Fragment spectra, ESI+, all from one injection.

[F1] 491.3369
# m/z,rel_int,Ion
491.3385,1000,precursor
81.0702,791,C6H9+
303.1954,482,C19H27O3+ loss of C10H20O3
285.1850,432,C19H25O2+
125.0960,398,C8H13O+
95.0855,305,C7H11+
107.0855,299,C8H11+
267.1744,244,C19H23O+
191.1069,240,C12H15O2+
109.1012,216,C8H13+
412.3209,181,
145.1013,170,C11H13+
105.0700,160,C8H9+
121.0649,159,C8H9O+
121.1013,150,
209.1167,147,C12H17O3+
229.1588,130,C16H21O+
187.1487,128,C14H19+
147.1164,119,C11H15+
227.1439,119,C16H19O+
173.0966,118,C12H13O+
93.0700,116,C7H9+
133.1012,112,
153.1280,110,C10H17O+
217.1590,101,C15H21O+
161.0964,99,C11H13O+
135.1168,96,
79.0545,95,C6H7+
Best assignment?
Ion formula C29H47O6+; adduct and structure open. Class: Steroids and steroid derivatives. (p = 0.98). tR 234 s.

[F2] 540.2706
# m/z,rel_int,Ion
177.0546,1000,C10H9O3+
364.2234,783,C19H30N3O4+ loss of C10H8O3
171.1492,418,C9H19N2O+
100.0757,349,C5H10NO+
145.0283,223,C9H5O2+
347.1977,111,C19H27N2O4+ loss of C10H11NO3
188.1761,98,C9H22N3O+
346.2131,86,C19H28N3O3+ loss of C10H10O4
248.1264,64,
205.2442,63,
113.0527,58,
59.9103,51,
Best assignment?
Likely formula C29H37N3O7 ([M+H]+, ion C29H38N3O7+). (p = 0.97). tR 226 s.
Possible structures for C29H37N3O7 [M+H]+ (probability): COc1cc(C=CC(=O)NCCCCN(CCCNC(C)=O)C(=O)C=Cc2ccc(O)c(OC)c2)ccc1O (0.16); COc1cc(C=CC(=O)NCCCN(CCCCNC(C)=O)C(=O)C=Cc2ccc(O)c(OC)c2)ccc1O (in silico) (0.12); COc1cc(C=CC(=O)N(CCCCNCCCNC(C)=O)C(=O)C=Cc2ccc(O)c(OC)c2)ccc1O (in silico) (0.04); other (0.68)

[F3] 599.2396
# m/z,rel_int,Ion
121.0649,1000,C8H9O+
203.0339,822,C11H7O4+
325.0708,628,C18H13O6+
462.1550,450,C26H24NO7+ loss of C8H11NO
138.0914,425,C8H12NO+
123.0441,350,C7H7O2+
297.0761,199,C17H13O5+
279.0656,147,C17H11O4+
193.0498,94,C10H9O4+
251.0699,82,C16H11O3+
175.0392,38,
215.0341,34,
187.0392,34,
307.0605,33,
Identity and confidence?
Likely formula C34H34N2O8 ([M+H]+, ion C34H35N2O8+). (p = 0.98). tR 245 s.
Possible structures for C34H34N2O8 [M+H]+ (probability): O=C(NCCc1ccc(O)cc1)C(=Cc1ccc(O)c(O)c1)C(Cc1ccc(O)c(O)c1)C(=O)NCCc1ccc(O)cc1 (in silico) (0.16); O=C(NCCc1ccc(O)cc1)C1Cc2cc(O)c(O)cc2C(c2ccc(O)c(O)c2)C1C(=O)NCCc1ccc(O)cc1 (in silico) (0.04); other (0.80)

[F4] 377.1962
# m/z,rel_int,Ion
133.0648,1000,C9H9O+
221.1177,285,C13H17O3+ loss of C8H12O3
239.1281,268,C13H19O4+ loss of C8H10O2
139.0392,223,C7H7O3+
377.1921,133,precursor
151.0387,118,C8H7O3+
271.0968,112,
259.0963,89,C15H15O4+ loss of C6H14O2
359.2228,87,
359.2783,85,
173.1331,82,C13H17+
193.0865,79,C11H13O3+ loss of C10H16O3
145.1013,77,C11H13+
313.1462,77,
359.1830,67,
81.0702,63,C6H9+
159.1171,63,C12H15+
157.1008,54,C12H13+
83.0856,53,C6H11+
257.9086,53,
133.1018,53,
185.1335,53,C14H17+ loss of C7H12O6
313.1996,52,
105.0695,50,C8H9+
121.1007,50,
93.0701,46,C7H9+
69.0702,45,C5H9+
246.8687,45,
What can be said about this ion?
Likely formula C21H28O6 ([M+H]+, ion C21H29O6+). (p = 0.91). tR 256 s.

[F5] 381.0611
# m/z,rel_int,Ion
319.0605,1000,C19H11O5+ loss of CH2O3
363.0504,510,C20H11O7+ loss of H2O
291.0655,380,C18H11O4+ loss of C2H2O4
381.0600,376,precursor
335.0550,302,C19H11O6+ loss of CH2O2
243.0285,228,C13H7O5+ loss of C7H6O3
337.0706,195,C19H13O6+ loss of CO2
336.0620,128,C19H12O6+•
353.0648,126,C19H13O7+ loss of CO
307.0602,116,C18H11O5+ loss of C2H2O3
345.0390,70,
175.0396,68,C10H7O3+
147.0441,63,C9H7O2+
351.0508,52,C19H11O7+ loss of CH2O
283.0590,49,
69.0704,39,
58.0710,33,
76.0577,31,
Identity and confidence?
Ion formula C20H13O8+; adduct and structure open. (p = 0.99). tR 227 s.

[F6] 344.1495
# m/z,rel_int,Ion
207.0653,1000,C11H11O4+ loss of C8H11NO
175.0389,523,C10H7O3+ loss of C9H15NO2
121.0648,191,C8H9O+
119.0491,138,C8H7O+
147.0439,105,C9H7O2+ coumaroyl acylium
85.0286,103,
154.8101,39,
290.1185,39,
81.0703,38,
326.2704,37,
93.0698,37,
164.1728,34,
85.1017,32,
63.8941,28,
Identity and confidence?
[M+H]+ of N-trans-Sinapoyltyramine (C19H21NO5); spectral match. COc1cc(C=CC(=O)NCCc2ccc(O)cc2)cc(OC)c1O. tR 223 s.

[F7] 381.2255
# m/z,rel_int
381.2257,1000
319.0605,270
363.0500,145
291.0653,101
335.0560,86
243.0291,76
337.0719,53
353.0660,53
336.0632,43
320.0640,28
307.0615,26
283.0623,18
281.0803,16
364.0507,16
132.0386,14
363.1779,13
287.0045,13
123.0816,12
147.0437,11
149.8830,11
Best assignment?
Unassigned. tR 238 s.

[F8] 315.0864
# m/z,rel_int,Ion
255.0653,1000,C15H11O4+ loss of C2H4O2
297.0765,368,C17H13O5+ loss of H2O
123.0440,137,C7H7O2+ loss of C10H8O4
269.0810,130,C16H13O4+ loss of CH2O2
133.0649,130,C9H9O+ loss of C8H6O5
269.1902,114,
259.2058,96,
287.2006,94,
297.2220,50,
251.1797,50,
315.0856,49,precursor
107.0492,47,C7H7O+
105.0700,45,C8H9+
251.0699,42,C16H11O3+ loss of CH2O2 + H2O
297.1854,42,
241.1953,41,
145.1012,41,
119.0856,39,
149.0597,37,
107.0856,37,
297.1125,37,
93.0698,36,
171.1173,31,
159.1170,30,
269.1528,30,
137.0227,30,
95.0857,29,
81.0703,28,
What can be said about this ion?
Ion formula C17H15O6+; adduct and structure open. (p = 0.99). tR 227 s.

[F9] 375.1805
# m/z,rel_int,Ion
149.0598,1000,C9H9O2+
221.1174,351,C13H17O3+ loss of C8H10O3
139.0389,328,C7H7O3+
287.0916,313,C16H15O5+ loss of C5H12O
151.0391,254,C8H7O3+
275.0913,110,C15H15O5+ loss of C6H12O
239.1276,96,C13H19O4+ loss of C8H8O2
193.0860,72,C11H13O3+ loss of C10H14O3
329.1371,64,
55.0548,59,C4H7+
83.0857,53,C6H11+
357.1682,43,
165.0548,40,C9H9O3+
179.0704,32,
208.0684,26,
137.0600,22,
287.1233,21,
315.1223,21,
Best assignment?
Ion formula C21H27O6+; adduct and structure open. (p = 0.99). tR 226 s.

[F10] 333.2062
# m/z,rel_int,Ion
287.2005,1000,C19H27O2+ loss of CH2O2
333.2063,582,precursor
269.1902,306,C19H25O+ loss of CH2O2 + H2O
259.2059,170,C18H27O+ loss of C2H2O3
231.1743,141,C16H23O+ loss of C4H6O3
97.1012,134,
315.1960,105,C20H27O3+ loss of H2O
191.1064,89,C12H15O2+ loss of C8H14O2
251.1793,82,C19H23+ loss of CH6O4
315.2326,73,
147.1167,72,C11H15+ loss of C9H14O4
163.1117,68,C11H15O+ loss of C9H14O3
241.1947,68,C18H25+ loss of C2H4O4
95.0857,67,C7H11+
205.1226,65,C13H17O2+ loss of C7H12O2
145.1011,63,C11H13+ loss of C9H16O4
133.1011,62,
81.0702,60,C6H9+
109.1013,56,
105.0698,50,C8H9+
187.1118,50,
229.1596,47,C16H21O+ loss of C4H8O3
121.1012,47,
151.1123,45,C10H15O+ loss of C10H14O3
225.1644,45,
107.0857,43,C8H11+
171.1164,42,
159.1171,39,C12H15+ loss of C8H14O4
What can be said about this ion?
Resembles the [M+H]+ spectrum of a known compound (CC(C(=O)O)=C1CCC2(C)CCC(=O)C(C)C2C1=O, m/z 265.1434); the precursor differs by +C5H8. 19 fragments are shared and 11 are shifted. Formula C20H28O4, [M+H]+. The scaffold is a hypothesis. tR 220 s.

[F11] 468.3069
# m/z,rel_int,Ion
468.3069,1000,precursor
110.0713,494,C5H8N3+
156.0769,443,C6H10N3O2+
277.2160,101,C18H29O2+ loss of C6H13N3O4
109.1011,84,C8H13+
67.0546,79,C5H7+
107.0854,71,C8H11+
450.2958,70,C24H40N3O5+ loss of H2O
404.2919,69,C23H38N3O3+ loss of CH2O2 + H2O
422.3031,68,
93.0704,68,C7H9+
83.0857,65,C6H11+
81.0700,55,C6H9+
95.0854,54,C7H11+
173.1170,52,C9H17O3+
121.1012,51,
125.0956,46,C8H13O+
398.3438,44,
123.0436,43,C7H7O2+
450.0852,42,
97.1013,42,C7H13+
112.0873,42,C5H10N3+
95.0604,41,C5H7N2+
135.1168,39,
133.1019,38,
91.0544,35,C7H7+
135.0432,33,C8H7O2+
185.1319,33,C14H17+
Which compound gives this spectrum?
Likely formula C24H41N3O6 ([M+H]+, ion C24H42N3O6+). (p = 0.82). tR 227 s.
Possible structures for C24H41N3O6 [M+H]+ (probability): CCCCCCCCC1OOC(CCCCCCCC(=O)NC(Cc2cnc[nH]2)C(=O)O)O1 (in silico) (0.10); other (0.90)

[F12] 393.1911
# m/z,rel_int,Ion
149.0597,1000,C9H9O2+
221.1172,314,C13H17O3+ loss of C8H12O4
239.1277,200,C13H19O4+ loss of C8H10O3
139.0389,167,C7H7O3+
151.0390,136,C8H7O3+
287.0911,135,
375.1798,55,C21H27O6+ loss of H2O
193.0854,50,C11H13O3+
275.0917,49,C15H15O5+ loss of C6H14O2
329.1390,40,C19H21O5+ loss of C2H8O2
83.0856,34,
55.0548,34,
357.1693,27,
127.0391,24,
121.0648,21,
165.0545,21,
Annotation?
Ion formula probably C21H29O7+. (p = 0.85). tR 225 s.

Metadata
Source given for the study: environmental samples
Instrument: Q Exactive
Preparation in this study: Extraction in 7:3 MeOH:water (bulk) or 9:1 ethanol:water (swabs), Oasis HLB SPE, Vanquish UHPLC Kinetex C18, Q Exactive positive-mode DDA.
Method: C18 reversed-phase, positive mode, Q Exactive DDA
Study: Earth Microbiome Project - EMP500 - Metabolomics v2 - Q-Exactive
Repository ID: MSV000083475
